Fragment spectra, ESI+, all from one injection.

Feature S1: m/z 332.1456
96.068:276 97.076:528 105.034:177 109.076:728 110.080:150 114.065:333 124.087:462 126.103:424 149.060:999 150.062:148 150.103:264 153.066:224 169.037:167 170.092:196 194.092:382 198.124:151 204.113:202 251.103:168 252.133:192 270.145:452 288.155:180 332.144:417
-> Ion C13H22N3O7+, likely [M+H]+ of C13H21N3O7; structure open. Eluted at 21 s.
Fragment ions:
- 332.144 C13H22N3O7+ precursor
- 288.155 C12H22N3O5+ (CO2 lost)
- 270.145 C12H20N3O4+ (CH2O3 lost)
- 252.133 C12H18N3O3+ (CH4O4 lost)
- 251.103 C12H15N2O4+ (CH7NO3 lost)
- 204.113 C11H14N3O+ (C2H8O6 lost)
- 198.124 C9H16N3O2+ (C4H6O5 lost)
- 194.092 C9H12N3O2+ (C4H10O5 lost)
- 170.092 C7H12N3O2+ (C6H10O5 lost)
- 153.066 C7H9N2O2+ (C6H13NO5 lost)
- 150.103 C8H12N3+ (C5H10O7 lost)
- 149.060 C9H9O2+ (C4H13N3O5 lost)
- 126.103 C6H12N3+
- 124.087 C6H10N3+
- 114.065 C4H8N3O+
- 109.076 C6H9N2+
- 105.034 C7H5O+
- 97.076 C5H9N2+

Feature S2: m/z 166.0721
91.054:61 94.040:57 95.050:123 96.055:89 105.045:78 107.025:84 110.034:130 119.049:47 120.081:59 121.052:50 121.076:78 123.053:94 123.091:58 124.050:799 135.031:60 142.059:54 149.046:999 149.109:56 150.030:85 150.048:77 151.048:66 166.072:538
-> Ion C6H8N5O+, likely [M+H]+ of C6H7N5O; structure open. Class: Imidazopyrimidines. Eluted at 23 s.
Chance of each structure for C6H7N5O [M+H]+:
- 7-MeG, Cn1cnc2nc(N)nc(O)c21, p=0.34
- 1-Methylguanine, Cn1c(N)nc2nc[nH]c2c1=O, p=0.05
- other, p=0.61
Fragment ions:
- 166.072 C6H8N5O+ precursor
- 149.046 C6H5N4O+ (NH3 lost)
- 135.031 C5H3N4O+ (CH5N lost)
- 124.050 C5H6N3O+ (CH2N2 lost)
- 121.052 C5H5N4+ (CH3NO lost)
- 110.034 C4H4N3O+ (C2H4N2 lost)
- 107.025 C5H3N2O+ (CH5N3 lost)
- 96.055 C4H6N3+ (C2H2N2O lost)
- 94.040 C4H4N3+ (C2H4N2O lost)

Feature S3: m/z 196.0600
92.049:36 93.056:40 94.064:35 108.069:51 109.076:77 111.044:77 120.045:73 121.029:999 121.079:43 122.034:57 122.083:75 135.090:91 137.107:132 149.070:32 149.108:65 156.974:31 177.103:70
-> Composition C9H10NO4+; not identified further. Eluted at 38 s.
Fragment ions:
- 121.029 C7H5O2+ (C2H5NO2 lost)
- 120.045 C7H6NO+ (C2H4O3 lost)
- 111.044 C6H7O2+ (C3H3NO2 lost)

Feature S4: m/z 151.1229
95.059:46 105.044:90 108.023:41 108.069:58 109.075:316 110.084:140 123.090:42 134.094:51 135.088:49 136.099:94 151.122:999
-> Composition C9H15N2+; not identified further. Eluted at 50 s.
Fragment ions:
- 151.122 C9H15N2+ precursor
- 123.090 C7H11N2+ (C2H4 lost)
- 109.075 C6H9N2+ (C3H6 lost)
- 95.059 C5H7N2+ (C4H8 lost)

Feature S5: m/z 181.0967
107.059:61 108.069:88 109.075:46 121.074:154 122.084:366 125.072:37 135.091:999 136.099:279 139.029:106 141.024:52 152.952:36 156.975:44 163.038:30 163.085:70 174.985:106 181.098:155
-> Composition C9H13N2O2+; not identified further. Eluted at 140 s.
Fragment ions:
- 181.098 C9H13N2O2+ precursor
- 163.085 C9H11N2O+ (H2O lost)
- 135.091 C8H11N2+ (CH2O2 lost)
- 121.074 C7H9N2+ (C2H4O2 lost)
- 109.075 C6H9N2+ (C3H4O2 lost)
- 107.059 C6H7N2+ (C3H6O2 lost)

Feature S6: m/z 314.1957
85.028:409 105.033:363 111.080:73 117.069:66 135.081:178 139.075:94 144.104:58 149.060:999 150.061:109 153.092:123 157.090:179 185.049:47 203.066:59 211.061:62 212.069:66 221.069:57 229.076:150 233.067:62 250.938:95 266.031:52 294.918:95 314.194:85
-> Level 3: CAR 9:2;O | C16H27NO5 | [M+H]+. The places of the oxygens and of any double bond are not determined. Eluted at 149 s.
Fragment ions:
- 314.194 C16H28NO5+ precursor
- 153.092 C9H13O2+ (C7H15NO3 lost)
- 149.060 C9H9O2+ (C7H19NO3 lost)
- 144.104 C7H14NO2+ (C9H14O3 lost)
- 139.075 C8H11O2+ (C8H17NO3 lost)
- 135.081 C9H11O+ (C7H17NO4 lost)
- 117.069 C9H9+ (C7H19NO5 lost)
- 111.080 C7H11O+
- 105.033 C7H5O+
- 85.028 C4H5O2+

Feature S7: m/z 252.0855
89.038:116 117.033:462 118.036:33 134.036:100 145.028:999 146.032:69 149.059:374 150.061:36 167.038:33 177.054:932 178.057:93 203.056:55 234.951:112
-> Composition C12H14NO5+; not identified further. Eluted at 158 s.
Fragment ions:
- 177.054 C10H9O3+ (C2H5NO2 lost)
- 149.059 C9H9O2+ (C3H5NO3 lost)
- 145.028 C9H5O2+ (C3H9NO3 lost)
- 117.033 C8H5O+ (C4H9NO4 lost)
- 89.038 C7H5+ (C5H9NO5 lost)

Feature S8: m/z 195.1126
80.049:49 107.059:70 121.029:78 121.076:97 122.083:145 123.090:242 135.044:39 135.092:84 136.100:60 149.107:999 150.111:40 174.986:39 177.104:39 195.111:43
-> Ion C10H15N2O2+, likely [M+H]+ of C10H14N2O2; structure open. Eluted at 163 s.
Fragment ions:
- 195.111 C10H15N2O2+ precursor
- 149.107 C9H13N2+ (CH2O2 lost)
- 135.092 C8H11N2+ (C2H4O2 lost)
- 123.090 C7H11N2+ (C3H4O2 lost)
- 121.076 C7H9N2+ (C3H6O2 lost)
- 121.029 C7H5O2+ (C3H10N2 lost)
- 107.059 C6H7N2+ (C4H8O2 lost)
- 80.049 C5H6N+ (C5H9NO2 lost)

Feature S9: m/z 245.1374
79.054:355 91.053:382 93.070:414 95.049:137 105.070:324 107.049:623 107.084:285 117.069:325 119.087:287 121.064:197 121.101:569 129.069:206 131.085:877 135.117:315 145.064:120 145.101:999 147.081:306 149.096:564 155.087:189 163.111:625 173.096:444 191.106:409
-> Level 3: related to the [M+H]+ ion of 12-hydroxyjasmonic acid, O=C(O)CC1CCC(=O)C1CC=CCCO, with +H2O (+18.0106 Da). That gives C12H21O5+. The link is tentative. Eluted at 188 s.
Fragment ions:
- 191.106 C12H15O2+ (3 H2O lost)
- 173.096 C12H13O+ (H8O4 lost)
- 163.111 C11H15O+ (CH6O4 lost)
- 149.096 C10H13O+ (C2H8O4 lost)
- 147.081 C10H11O+ (C2H10O4 lost)
- 145.101 C11H13+ (CH8O5 lost)
- 135.117 C10H15+ (C2H6O5 lost)
- 131.085 C10H11+ (C2H10O5 lost)
- 129.069 C10H9+ (C2H12O5 lost)
- 121.101 C9H13+ (C3H8O5 lost)
- 121.064 C8H9O+ (C4H12O4 lost)
- 119.087 C9H11+ (C3H10O5 lost)
- 117.069 C9H9+ (C3H12O5 lost)
- 107.084 C8H11+ (C4H10O5 lost)
- 107.049 C7H7O+ (C5H14O4 lost)
- 105.070 C8H9+ (C4H12O5 lost)
- 95.049 C6H7O+ (C6H14O4 lost)
- 93.070 C7H9+ (C5H12O5 lost)
- 91.053 C7H7+ (C5H14O5 lost)
- 79.054 C6H7+ (C6H14O5 lost)

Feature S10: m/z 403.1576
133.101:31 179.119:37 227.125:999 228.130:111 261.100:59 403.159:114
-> Composition C16H28NaO10+; not identified further. Eluted at 194 s.
Fragment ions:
- 403.159 C16H28NaO10+ precursor
- 261.100 C11H17O7+ (C5H11NaO3 lost)
- 227.125 C10H20NaO4+ (C6H8O6 lost)

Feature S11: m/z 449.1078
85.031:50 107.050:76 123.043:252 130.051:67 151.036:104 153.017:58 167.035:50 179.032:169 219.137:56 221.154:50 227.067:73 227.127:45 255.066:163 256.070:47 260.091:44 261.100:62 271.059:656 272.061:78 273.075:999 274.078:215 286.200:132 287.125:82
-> Composition C21H21O11+; not identified further. Eluted at 199 s.
Fragment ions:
- 287.125 C17H19O4+ (C4H2O7 lost)
- 273.075 C15H13O5+ (C6H8O6 lost)
- 271.059 C15H11O5+ (C6H10O6 lost)
- 255.066 C15H11O4+ (C6H10O7 lost)
- 179.032 C9H7O4+
- 167.035 C8H7O4+
- 153.017 C7H5O4+
- 123.043 C7H7O2+
- 107.050 C7H7O+

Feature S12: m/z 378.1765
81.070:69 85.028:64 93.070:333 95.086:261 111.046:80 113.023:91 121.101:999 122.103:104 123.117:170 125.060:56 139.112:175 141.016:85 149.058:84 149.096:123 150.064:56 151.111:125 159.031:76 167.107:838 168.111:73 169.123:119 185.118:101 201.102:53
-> Level 3: related to the [M+NH4]+ ion of [(2S,3R,4S,5S,6R)-3,4,5-trihydroxy-6-(hydroxymethyl)oxan-2-yl] (2E,6E)-8-hydroxy-2,6-dimethylocta-2,6-dienoate, CC(=CCO)CCC=C(C)C(=O)OC1OC(CO)C(O)C(O)C1O, with +O -H2 (+13.9793 Da). Formula C16H24O9, [M+NH4]+. Treat the relationship as a lead only. Eluted at 203 s.
Fragment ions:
- 185.118 C10H17O3+ (C6H11NO6 lost)
- 167.107 C10H15O2+
- 149.096 C10H13O+
- 141.016 C6H5O4+
- 139.112 C9H15O+
- 125.060 C7H9O2+
- 123.117 C9H15+
- 121.101 C9H13+
- 95.086 C7H11+
- 93.070 C7H9+
- 85.028 C4H5O2+
- 81.070 C6H9+

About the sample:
Organism or sample type: Homo sapiens
Instrument: impact
Preparation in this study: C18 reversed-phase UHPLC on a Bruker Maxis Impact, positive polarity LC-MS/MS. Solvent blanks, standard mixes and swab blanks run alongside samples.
Sample: method: C18 RP-UHPLC, positive mode, Bruker Maxis Impact; material: Urine; clinical group: non-type 1 diabetes
Title: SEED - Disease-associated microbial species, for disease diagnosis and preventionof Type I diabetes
